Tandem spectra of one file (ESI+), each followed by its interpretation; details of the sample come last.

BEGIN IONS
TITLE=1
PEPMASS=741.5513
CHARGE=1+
682.4775 100 C36H70NNaO7P+ loss of C3H9N
741.5514 75 C39H79N2NaO7P+ precursor
558.4851 17 C34H65NNaO3+ loss of C5H14NO4P
184.0734 11
86.0964 5 C5H12N+
683.4818 4
END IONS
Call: Ion C39H79N2NaO7P+, likely [M+Na]+ of C39H79N2O7P; structure open. Confidence 0.95. RT 393 s. Collision energy 23.

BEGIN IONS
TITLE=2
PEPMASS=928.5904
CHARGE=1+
651.5345 100 C43H71O4+
910.6066 64
286.9895 29
726.5043 17
892.5963 12
667.4297 10 C36H61NO10+•
119.0456 7
173.8216 6
295.7197 6
END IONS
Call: Lipid: PI 40:6 (C49H83O13P, [M+NH4]+). Only the total of carbons and double bonds is known. RT 392 s. Collision energy 23.

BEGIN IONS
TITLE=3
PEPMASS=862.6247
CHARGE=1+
520.5084 100 C34H66NO2+
264.2685 47 C18H34N+
844.6141 29
502.4981 26 C34H64NO+
726.5042 10
682.5609 5 C40H76NO7+ loss of C6H12O6
490.4975 5 C33H64NO+
184.0730 5
282.2797 5 C18H36NO+
602.5216 4
END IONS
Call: C46H87NO13, seen as [M+H]+: Hex2Cer 18:1;O2/16:0. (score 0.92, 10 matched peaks). RT 392 s. Collision energy 23.

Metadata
Species: Homo sapiens
Instrument: Thermo Orbitrap Exploris 240
Preparation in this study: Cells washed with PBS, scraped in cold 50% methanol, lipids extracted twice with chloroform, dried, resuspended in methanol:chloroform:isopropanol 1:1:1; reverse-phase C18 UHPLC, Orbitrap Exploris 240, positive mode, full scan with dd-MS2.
Strain: HFF-hTERT fibroblasts
Material: cultured fibroblast cells
Treatment: mock infection
Time: 24 hours post infection
Dataset: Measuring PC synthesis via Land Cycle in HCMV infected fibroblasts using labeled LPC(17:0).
